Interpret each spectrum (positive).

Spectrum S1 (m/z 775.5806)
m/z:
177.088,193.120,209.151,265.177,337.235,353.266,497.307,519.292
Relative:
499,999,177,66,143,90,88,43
No confident match or formula. RT = 642 s

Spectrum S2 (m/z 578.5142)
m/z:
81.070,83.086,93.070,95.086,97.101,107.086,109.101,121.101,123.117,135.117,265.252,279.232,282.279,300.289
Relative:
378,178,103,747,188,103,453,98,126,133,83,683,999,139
Best ion formula, uncertain: C36H68NO4+. RT = 648 s.
Peaks: 300.289: C18H38NO2+; 282.279: C18H36NO+; 279.232: C18H31O2+; 265.252: C18H33O+; 135.117: C10H15+; 123.117: C9H15+; 121.101: C9H13+; 109.101: C8H13+; 107.086: C8H11+; 97.101: C7H13+; 95.086: C7H11+; 93.070: C7H9+; 83.086: C6H11+; 81.070: C6H9+

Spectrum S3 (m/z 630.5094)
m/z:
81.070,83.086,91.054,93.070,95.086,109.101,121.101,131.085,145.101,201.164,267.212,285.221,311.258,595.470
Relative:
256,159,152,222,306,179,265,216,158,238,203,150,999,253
[M+NH4]+ of DG 16:1_20:5, C39H64O5 (rule-based lipid annotation). Double-bond positions are not determined. RT = 651 s.
Peaks: 595.470: C39H63O4+ loss of H2O + NH3; 311.258: C19H35O3+; 285.221: C20H29O+; 267.212: C20H27+; 201.164: C15H21+; 145.101: C11H13+; 131.085: C10H11+; 121.101: C9H13+; 109.101: C8H13+; 95.086: C7H11+; 93.070: C7H9+; 91.054: C7H7+; 83.086: C6H11+; 81.070: C6H9+

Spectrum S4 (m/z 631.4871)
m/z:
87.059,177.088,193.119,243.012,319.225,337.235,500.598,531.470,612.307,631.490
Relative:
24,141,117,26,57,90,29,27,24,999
No annotation. RT = 658 s

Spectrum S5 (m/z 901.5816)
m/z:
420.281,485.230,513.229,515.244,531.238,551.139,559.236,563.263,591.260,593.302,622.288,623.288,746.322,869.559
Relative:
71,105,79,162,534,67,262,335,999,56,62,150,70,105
C56H77N4O6+; most likely C56H76N4O6 as [M+H]+. No structure assigned. Likely class: Tetrapyrroles and derivatives. RT = 674 s.
Peaks: 869.559: C55H73N4O5+ loss of CH4O; 623.288: C36H39N4O6+; 622.288: C37H40N3O6+; 593.302: C37H41N2O5+; 591.260: C35H35N4O5+; 563.263: C34H35N4O4+; 559.236: C34H31N4O4+; 531.238: C33H31N4O3+

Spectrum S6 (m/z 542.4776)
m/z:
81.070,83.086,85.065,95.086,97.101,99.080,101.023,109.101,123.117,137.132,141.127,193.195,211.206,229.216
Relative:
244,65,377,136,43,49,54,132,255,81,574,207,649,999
C32H64NO5+; most likely C32H60O5 as [M+NH4]+. No structure assigned. RT = 676 s.
Peaks: 229.216: C14H29O2+; 211.206: C14H27O+; 193.195: C14H25+; 141.127: C9H17O+; 137.132: C10H17+; 123.117: C9H15+; 109.101: C8H13+; 101.023: C4H5O3+; 99.080: C6H11O+; 97.101: C7H13+; 95.086: C7H11+; 85.065: C5H9O+; 83.086: C6H11+; 81.070: C6H9+

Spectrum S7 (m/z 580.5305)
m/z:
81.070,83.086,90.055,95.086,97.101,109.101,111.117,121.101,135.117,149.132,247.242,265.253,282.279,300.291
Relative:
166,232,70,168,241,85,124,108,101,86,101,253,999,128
Formula only (level 4): ion C36H70NO4+; adduct uncertain. RT = 684 s.
Peaks: 300.291: C18H38NO2+; 282.279: C18H36NO+; 265.253: C18H33O+; 247.242: C18H31+; 149.132: C11H17+; 135.117: C10H15+; 121.101: C9H13+; 111.117: C8H15+; 109.101: C8H13+; 97.101: C7H13+; 95.086: C7H11+; 83.086: C6H11+; 81.070: C6H9+

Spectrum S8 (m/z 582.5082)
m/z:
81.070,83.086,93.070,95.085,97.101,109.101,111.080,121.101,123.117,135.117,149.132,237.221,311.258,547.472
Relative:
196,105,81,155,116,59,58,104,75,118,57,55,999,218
[M+NH4]+ of DG 16:1_16:1, C35H64O5 (rule-based lipid annotation). Double-bond positions are not determined. RT = 692 s.
Peaks: 547.472: C35H63O4+ loss of H2O + NH3; 311.258: C19H35O3+; 237.221: C16H29O+; 149.132: C11H17+; 135.117: C10H15+; 123.117: C9H15+; 121.101: C9H13+; 111.080: C7H11O+; 109.101: C8H13+; 97.101: C7H13+; 95.085: C7H11+; 93.070: C7H9+; 83.086: C6H11+; 81.070: C6H9+

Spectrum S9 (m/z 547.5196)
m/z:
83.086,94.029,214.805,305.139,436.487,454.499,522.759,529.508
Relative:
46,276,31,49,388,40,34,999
Best ion formula, uncertain: C35H67N2O2+. RT = 693 s.
Peaks: 529.508: C35H65N2O+ loss of H2O; 436.487: C30H62N+ loss of C5H5NO2; 94.029: C5H4NO+; 83.086: C6H11+

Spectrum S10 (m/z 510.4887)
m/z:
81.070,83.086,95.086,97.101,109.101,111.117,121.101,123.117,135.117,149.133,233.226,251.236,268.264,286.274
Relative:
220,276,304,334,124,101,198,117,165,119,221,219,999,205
Ion formula C32H64NO3+; adduct and structure open. RT = 716 s.
Peaks: 286.274: C17H36NO2+; 268.264: C17H34NO+; 251.236: C17H31O+; 233.226: C17H29+; 149.133: C11H17+; 135.117: C10H15+; 123.117: C9H15+; 121.101: C9H13+; 111.117: C8H15+; 109.101: C8H13+; 97.101: C7H13+; 95.086: C7H11+; 83.086: C6H11+; 81.070: C6H9+

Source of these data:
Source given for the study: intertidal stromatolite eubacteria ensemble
Acquired on: Q Exactive
Preparation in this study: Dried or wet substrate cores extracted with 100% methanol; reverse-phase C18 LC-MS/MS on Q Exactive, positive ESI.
Sample metadata: method: C18 reverse phase, positive ESI, Q Exactive; core depth: top; extract: methanol (100%); material: stromatolite substrate core
Dataset: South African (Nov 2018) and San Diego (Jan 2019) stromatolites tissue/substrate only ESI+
